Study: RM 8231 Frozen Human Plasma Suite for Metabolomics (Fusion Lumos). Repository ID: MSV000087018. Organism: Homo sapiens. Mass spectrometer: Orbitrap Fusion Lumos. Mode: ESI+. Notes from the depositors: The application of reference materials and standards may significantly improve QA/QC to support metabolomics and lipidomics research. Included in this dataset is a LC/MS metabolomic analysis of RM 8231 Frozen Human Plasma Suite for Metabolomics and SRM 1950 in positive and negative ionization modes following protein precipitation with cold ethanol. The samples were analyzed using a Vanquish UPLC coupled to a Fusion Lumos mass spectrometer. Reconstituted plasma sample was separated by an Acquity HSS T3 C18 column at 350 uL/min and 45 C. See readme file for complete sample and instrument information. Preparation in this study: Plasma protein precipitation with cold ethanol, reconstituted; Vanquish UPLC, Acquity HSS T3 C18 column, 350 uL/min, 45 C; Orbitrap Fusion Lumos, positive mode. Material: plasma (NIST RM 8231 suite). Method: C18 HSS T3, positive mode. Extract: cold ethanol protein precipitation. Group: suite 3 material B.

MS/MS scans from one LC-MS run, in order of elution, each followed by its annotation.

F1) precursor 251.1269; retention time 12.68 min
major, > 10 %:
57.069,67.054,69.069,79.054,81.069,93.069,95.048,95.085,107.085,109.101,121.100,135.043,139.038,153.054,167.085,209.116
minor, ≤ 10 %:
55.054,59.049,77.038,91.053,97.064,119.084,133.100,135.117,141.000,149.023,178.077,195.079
Likely formula C14H18O4 ([M+H]+, ion C14H19O4+).
Possible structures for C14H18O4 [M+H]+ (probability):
- 4-acetyloxy-3-(3-methylbutyl)benzoic acid, CC(=O)Oc1ccc(C(=O)O)cc1CCC(C)C: 0.18
- other: 0.82
Peak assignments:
- 55.054 = C4H7+
- 57.069 = C4H9+
- 59.049 = C3H7O+
- 67.054 = C5H7+
- 69.069 = C5H9+
- 77.038 = C6H5+
- 79.054 = C6H7+
- 81.069 = C6H9+
- 91.053 = C7H7+
- 93.069 = C7H9+
- 95.048 = C6H7O+
- 95.085 = C7H11+
- 97.064 = C6H9O+
- 107.085 = C8H11+
- 109.101 = C8H13+
- 119.084 = C9H11+
- 121.100 = C9H13+
- 133.100 = C10H13+
- 135.043 = C8H7O2+
- 135.117 = C10H15+
- 139.038 = C7H7O3+
- 149.023 = C8H5O3+
- 153.054 = C8H9O3+ (C6H10O lost)
- 167.085 = C13H11+ (CH8O4 lost)
- 209.116 = C12H17O3+ (C2H2O lost)

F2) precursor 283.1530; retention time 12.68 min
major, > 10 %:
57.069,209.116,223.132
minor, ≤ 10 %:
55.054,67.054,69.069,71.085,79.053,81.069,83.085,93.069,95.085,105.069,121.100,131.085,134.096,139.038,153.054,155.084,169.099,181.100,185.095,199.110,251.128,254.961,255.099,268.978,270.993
Likely formula C15H22O5 ([M+H]+, ion C15H23O5+).
Possible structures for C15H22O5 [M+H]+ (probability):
- CCCCCc1cc(C(=O)OC)c(CCC(=O)OC)o1: 0.17
- other: 0.83
Peak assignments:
- 55.054 = C4H7+
- 57.069 = C4H9+
- 67.054 = C5H7+
- 69.069 = C5H9+
- 79.053 = C6H7+
- 81.069 = C6H9+
- 83.085 = C6H11+
- 93.069 = C7H9+
- 95.085 = C7H11+
- 139.038 = C7H7O3+
- 153.054 = C8H9O3+
- 155.084 = C12H11+
- 169.099 = C13H13+
- 181.100 = C14H13+
- 199.110 = C14H15O+ (CH8O4 lost)
- 209.116 = C12H17O3+ (C3H6O2 lost)
- 223.132 = C13H19O3+ (C2H4O2 lost)

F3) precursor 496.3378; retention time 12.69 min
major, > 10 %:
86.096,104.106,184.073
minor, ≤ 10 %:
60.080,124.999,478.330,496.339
Fragments are those of a lysophosphatidylcholine. Mass fits LPC 16:0, C24H50NO7P, as [M+H]+.
Peak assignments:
- 60.080 = C3H10N+
- 86.096 = C5H12N+
- 104.106 = C5H14NO+
- 124.999 = C2H6O4P+
- 184.073 = C5H15NO4P+
- 496.339 = C24H51NO7P+ (precursor)

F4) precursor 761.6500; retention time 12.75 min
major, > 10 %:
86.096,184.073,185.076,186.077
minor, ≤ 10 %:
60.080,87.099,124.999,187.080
sphingomyelin; SM 38:0;O2; C43H89N2O6P; [M+H]+.
Peak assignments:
- 86.096 = C5H12N+
- 124.999 = C2H6O4P+
- 184.073 = C5H15NO4P+

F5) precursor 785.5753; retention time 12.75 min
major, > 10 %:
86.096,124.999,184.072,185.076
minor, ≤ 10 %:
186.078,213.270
Unassigned.

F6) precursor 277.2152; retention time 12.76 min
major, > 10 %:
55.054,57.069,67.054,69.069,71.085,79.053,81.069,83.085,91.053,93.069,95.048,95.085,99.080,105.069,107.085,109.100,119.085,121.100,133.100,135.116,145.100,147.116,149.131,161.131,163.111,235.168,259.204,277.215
The ion is C18H29O2+.
Peak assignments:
- 55.054 = C4H7+
- 57.069 = C4H9+
- 67.054 = C5H7+
- 69.069 = C5H9+
- 71.085 = C5H11+
- 79.053 = C6H7+
- 81.069 = C6H9+
- 83.085 = C6H11+
- 91.053 = C7H7+
- 93.069 = C7H9+
- 95.048 = C6H7O+
- 95.085 = C7H11+
- 99.080 = C6H11O+
- 105.069 = C8H9+
- 107.085 = C8H11+
- 109.100 = C8H13+
- 119.085 = C9H11+
- 121.100 = C9H13+
- 133.100 = C10H13+
- 135.116 = C10H15+
- 145.100 = C11H13+
- 147.116 = C11H15+
- 149.131 = C11H17+
- 161.131 = C12H17+
- 163.111 = C11H15O+
- 235.168 = C15H23O2+ (C3H6 lost)
- 259.204 = C18H27O+ (H2O lost)
- 277.215 = C18H29O2+ (precursor)

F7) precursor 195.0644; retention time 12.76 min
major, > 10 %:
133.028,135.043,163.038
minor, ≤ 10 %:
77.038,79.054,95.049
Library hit: Dimethyl phthalate; C10H10O4; [M+H]+; COC(=O)c1ccccc1C(=O)OC. No standard was run, so an isomer is possible.
Peak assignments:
- 77.038 = C6H5+ phenyl
- 79.054 = C6H7+
- 95.049 = C6H7O+
- 133.028 = C8H5O2+ (C2H6O2 lost)
- 135.043 = C8H7O2+ (piece *c1ccccc1C(=O)OC)
- 163.038 = C9H7O3+ (CH4O lost)

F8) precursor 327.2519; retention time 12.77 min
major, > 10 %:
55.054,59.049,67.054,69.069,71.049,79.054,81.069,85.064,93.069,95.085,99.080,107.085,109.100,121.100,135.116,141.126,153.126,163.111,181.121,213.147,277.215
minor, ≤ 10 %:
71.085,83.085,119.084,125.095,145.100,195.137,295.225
The ion is C19H35O4+.
Peak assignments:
- 55.054 = C4H7+
- 59.049 = C3H7O+
- 67.054 = C5H7+
- 69.069 = C5H9+
- 71.049 = C4H7O+
- 71.085 = C5H11+
- 79.054 = C6H7+
- 81.069 = C6H9+
- 83.085 = C6H11+
- 85.064 = C5H9O+
- 93.069 = C7H9+
- 95.085 = C7H11+
- 99.080 = C6H11O+
- 107.085 = C8H11+
- 109.100 = C8H13+
- 119.084 = C9H11+
- 121.100 = C9H13+
- 125.095 = C8H13O+
- 135.116 = C10H15+
- 141.126 = C9H17O+
- 145.100 = C11H13+
- 153.126 = C10H17O+
- 163.111 = C11H15O+
- 181.121 = C11H17O2+
- 195.137 = C12H19O2+
- 213.147 = C12H21O3+
- 295.225 = C18H31O3+ (CH4O lost)

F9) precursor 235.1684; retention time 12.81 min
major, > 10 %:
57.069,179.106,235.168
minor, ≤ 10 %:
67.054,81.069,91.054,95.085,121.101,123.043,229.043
The ion is C15H23O2+.
Peak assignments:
- 57.069 = C4H9+
- 67.054 = C5H7+
- 81.069 = C6H9+
- 91.054 = C7H7+
- 95.085 = C7H11+
- 121.101 = C9H13+
- 123.043 = C7H7O2+
- 179.106 = C11H15O2+ (C4H8 lost)
- 235.168 = C15H23O2+ (precursor)

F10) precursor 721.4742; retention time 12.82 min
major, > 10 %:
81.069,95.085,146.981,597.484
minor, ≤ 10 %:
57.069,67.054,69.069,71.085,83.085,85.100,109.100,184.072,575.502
The ion is C39H71NaO8P+. This ion alone may not settle the call.
Peak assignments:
- 57.069 = C4H9+
- 67.054 = C5H7+
- 71.085 = C5H11+
- 81.069 = C6H9+
- 95.085 = C7H11+
- 109.100 = C8H13+
- 146.981 = C2H5NaO4P+

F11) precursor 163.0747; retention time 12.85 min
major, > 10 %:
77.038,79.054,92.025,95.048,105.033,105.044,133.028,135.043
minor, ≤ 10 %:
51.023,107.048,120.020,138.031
The ion is C10H11O2+.
Peak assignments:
- 77.038 = C6H5+ (C4H6O2 lost)
- 79.054 = C6H7+ (C4H4O2 lost)
- 92.025 = C6H4O+•
- 95.048 = C6H7O+ (C4H4O lost)
- 105.033 = C7H5O+ (C3H6O lost)
- 133.028 = C8H5O2+ (C2H6 lost)
- 135.043 = C8H7O2+ (C2H4 lost)

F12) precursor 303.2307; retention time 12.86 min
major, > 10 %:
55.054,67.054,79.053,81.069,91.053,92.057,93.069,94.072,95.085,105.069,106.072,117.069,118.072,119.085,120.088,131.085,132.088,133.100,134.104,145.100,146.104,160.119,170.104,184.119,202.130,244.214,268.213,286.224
The ion is C20H31O2+.
Peak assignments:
- 55.054 = C4H7+
- 67.054 = C5H7+
- 79.053 = C6H7+
- 81.069 = C6H9+
- 91.053 = C7H7+
- 93.069 = C7H9+
- 95.085 = C7H11+
- 105.069 = C8H9+
- 117.069 = C9H9+
- 119.085 = C9H11+
- 131.085 = C10H11+
- 133.100 = C10H13+
- 145.100 = C11H13+

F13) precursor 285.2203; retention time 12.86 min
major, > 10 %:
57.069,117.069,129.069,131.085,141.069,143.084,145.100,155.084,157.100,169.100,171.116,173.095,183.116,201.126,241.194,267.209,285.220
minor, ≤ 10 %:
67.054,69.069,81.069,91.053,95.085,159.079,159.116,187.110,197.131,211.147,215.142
The ion is C20H29O+.
Peak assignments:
- 57.069 = C4H9+
- 67.054 = C5H7+
- 69.069 = C5H9+
- 81.069 = C6H9+
- 91.053 = C7H7+
- 95.085 = C7H11+
- 117.069 = C9H9+
- 129.069 = C10H9+
- 131.085 = C10H11+
- 141.069 = C11H9+
- 143.084 = C11H11+
- 145.100 = C11H13+
- 155.084 = C12H11+
- 157.100 = C12H13+
- 159.079 = C11H11O+
- 159.116 = C12H15+
- 169.100 = C13H13+
- 171.116 = C13H15+
- 173.095 = C12H13O+
- 183.116 = C14H15+
- 187.110 = C13H15O+ (C7H14 lost)
- 197.131 = C15H17+ (C5H12O lost)
- 201.126 = C14H17O+ (C6H12 lost)
- 211.147 = C16H19+ (C4H10O lost)
- 215.142 = C15H19O+ (C5H10 lost)
- 241.194 = C18H25+ (C2H4O lost)
- 267.209 = C20H27+ (H2O lost)
- 285.220 = C20H29O+ (precursor)

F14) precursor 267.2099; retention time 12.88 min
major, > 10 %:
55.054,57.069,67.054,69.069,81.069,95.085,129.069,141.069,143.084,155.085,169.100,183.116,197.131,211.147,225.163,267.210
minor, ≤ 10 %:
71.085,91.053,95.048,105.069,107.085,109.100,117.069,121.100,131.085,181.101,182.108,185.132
The ion is C20H27+.
Peak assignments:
- 55.054 = C4H7+
- 57.069 = C4H9+
- 67.054 = C5H7+
- 69.069 = C5H9+
- 71.085 = C5H11+
- 81.069 = C6H9+
- 91.053 = C7H7+
- 95.085 = C7H11+
- 105.069 = C8H9+
- 107.085 = C8H11+
- 109.100 = C8H13+
- 117.069 = C9H9+
- 121.100 = C9H13+
- 129.069 = C10H9+
- 131.085 = C10H11+
- 141.069 = C11H9+
- 143.084 = C11H11+
- 155.085 = C12H11+
- 169.100 = C13H13+ (C7H14 lost)
- 181.101 = C14H13+ (C6H14 lost)
- 183.116 = C14H15+ (C6H12 lost)
- 197.131 = C15H17+ (C5H10 lost)
- 211.147 = C16H19+ (C4H8 lost)
- 225.163 = C17H21+ (C3H6 lost)
- 267.210 = C20H27+ (precursor)

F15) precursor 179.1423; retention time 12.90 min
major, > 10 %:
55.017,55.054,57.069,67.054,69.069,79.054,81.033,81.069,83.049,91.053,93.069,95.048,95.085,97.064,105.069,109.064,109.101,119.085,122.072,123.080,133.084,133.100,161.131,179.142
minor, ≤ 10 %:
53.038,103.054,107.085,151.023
The ion is C12H19O+.
Peak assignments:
- 53.038 = C4H5+
- 55.017 = C3H3O+
- 55.054 = C4H7+
- 57.069 = C4H9+
- 67.054 = C5H7+
- 69.069 = C5H9+
- 79.054 = C6H7+
- 81.033 = C5H5O+ (C7H14 lost)
- 81.069 = C6H9+ (C6H10O lost)
- 83.049 = C5H7O+ (C7H12 lost)
- 91.053 = C7H7+ (C5H12O lost)
- 93.069 = C7H9+ (C5H10O lost)
- 95.048 = C6H7O+ (C6H12 lost)
- 95.085 = C7H11+ (C5H8O lost)
- 97.064 = C6H9O+ (C6H10 lost)
- 105.069 = C8H9+ (C4H10O lost)
- 107.085 = C8H11+ (C4H8O lost)
- 109.064 = C7H9O+ (C5H10 lost)
- 109.101 = C8H13+ (C4H6O lost)
- 119.085 = C9H11+ (C3H8O lost)
- 122.072 = C8H10O+•
- 123.080 = C8H11O+ (C4H8 lost)
- 133.100 = C10H13+ (C2H6O lost)
- 161.131 = C12H17+ (H2O lost)
- 179.142 = C12H19O+ (precursor)

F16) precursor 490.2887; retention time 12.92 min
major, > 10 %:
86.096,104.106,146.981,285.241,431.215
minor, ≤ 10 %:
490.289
C22H46NO7P, seen as [M+Na]+: LPC 14:0.
Peak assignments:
- 86.096 = C5H12N+
- 104.106 = C5H14NO+
- 146.981 = C2H5NaO4P+
- 285.241 = C17H33O3+
- 490.289 = C22H46NNaO7P+ (precursor)

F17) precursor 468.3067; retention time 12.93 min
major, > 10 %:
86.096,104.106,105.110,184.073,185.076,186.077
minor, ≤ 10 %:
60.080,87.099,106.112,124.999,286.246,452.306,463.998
[M+H]+ of LPC 14:0, C22H46NO7P (rule-based lipid annotation).
Peak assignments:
- 60.080 = C3H10N+
- 86.096 = C5H12N+
- 104.106 = C5H14NO+
- 124.999 = C2H6O4P+
- 184.073 = C5H15NO4P+

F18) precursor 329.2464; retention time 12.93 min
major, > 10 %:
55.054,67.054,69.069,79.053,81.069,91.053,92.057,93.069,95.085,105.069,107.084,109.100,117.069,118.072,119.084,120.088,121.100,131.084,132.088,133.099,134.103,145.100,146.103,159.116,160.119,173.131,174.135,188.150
The ion is C22H33O2+.
Peak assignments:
- 55.054 = C4H7+
- 67.054 = C5H7+
- 69.069 = C5H9+
- 79.053 = C6H7+
- 81.069 = C6H9+
- 91.053 = C7H7+
- 93.069 = C7H9+
- 95.085 = C7H11+
- 105.069 = C8H9+
- 107.084 = C8H11+
- 109.100 = C8H13+
- 117.069 = C9H9+
- 119.084 = C9H11+
- 121.100 = C9H13+
- 131.084 = C10H11+
- 133.099 = C10H13+
- 145.100 = C11H13+
- 159.116 = C12H15+
- 173.131 = C13H17+

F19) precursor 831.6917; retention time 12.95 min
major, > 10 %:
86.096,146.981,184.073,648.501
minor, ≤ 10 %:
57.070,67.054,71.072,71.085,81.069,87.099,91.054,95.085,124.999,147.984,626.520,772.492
The ion is C47H96N2O7P+. This ion alone may not settle the call.
Peak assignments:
- 57.070 = C4H9+
- 67.054 = C5H7+
- 81.069 = C6H9+
- 86.096 = C5H12N+
- 91.054 = C7H7+
- 95.085 = C7H11+
- 124.999 = C2H6O4P+
- 184.073 = C5H15NO4P+

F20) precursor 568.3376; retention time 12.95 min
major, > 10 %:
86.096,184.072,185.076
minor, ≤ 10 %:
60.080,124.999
[M+H]+ of LPC 22:6, C30H50NO7P (rule-based lipid annotation).
Peak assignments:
- 86.096 = C5H12N+
- 124.999 = C2H6O4P+
- 184.072 = C5H15NO4P+

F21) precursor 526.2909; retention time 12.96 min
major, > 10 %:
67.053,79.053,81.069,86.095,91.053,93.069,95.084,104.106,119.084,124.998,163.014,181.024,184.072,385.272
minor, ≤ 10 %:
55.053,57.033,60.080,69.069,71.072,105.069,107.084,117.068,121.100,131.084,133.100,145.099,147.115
The ion is C27H45NO7P+. Class: Glycerophospholipids.
Peak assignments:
- 55.053 = C4H7+
- 67.053 = C5H7+
- 69.069 = C5H9+
- 79.053 = C6H7+
- 81.069 = C6H9+
- 86.095 = C5H12N+
- 91.053 = C7H7+
- 93.069 = C7H9+
- 95.084 = C7H11+
- 104.106 = C5H14NO+
- 105.069 = C8H9+
- 107.084 = C8H11+
- 117.068 = C9H9+
- 119.084 = C9H11+
- 121.100 = C9H13+
- 124.998 = C2H6O4P+
- 131.084 = C10H11+
- 133.100 = C10H13+
- 163.014 = C5H8O4P+
- 181.024 = C5H10O5P+
- 184.072 = C5H15NO4P+
- 385.272 = C25H37O3+

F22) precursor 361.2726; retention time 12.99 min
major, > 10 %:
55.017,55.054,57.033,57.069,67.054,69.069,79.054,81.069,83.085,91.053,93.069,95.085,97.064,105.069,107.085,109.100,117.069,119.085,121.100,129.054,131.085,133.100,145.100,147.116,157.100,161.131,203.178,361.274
The ion is C23H37O3+.
Peak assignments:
- 55.017 = C3H3O+
- 55.054 = C4H7+
- 57.033 = C3H5O+
- 57.069 = C4H9+
- 67.054 = C5H7+
- 69.069 = C5H9+
- 79.054 = C6H7+
- 81.069 = C6H9+
- 83.085 = C6H11+
- 91.053 = C7H7+
- 93.069 = C7H9+
- 95.085 = C7H11+
- 97.064 = C6H9O+
- 105.069 = C8H9+
- 107.085 = C8H11+
- 109.100 = C8H13+
- 117.069 = C9H9+
- 119.085 = C9H11+
- 121.100 = C9H13+
- 129.054 = C6H9O3+
- 131.085 = C10H11+
- 133.100 = C10H13+
- 145.100 = C11H13+
- 147.116 = C11H15+
- 157.100 = C12H13+
- 161.131 = C12H17+
- 203.178 = C15H23+
- 361.274 = C23H37O3+ (precursor)
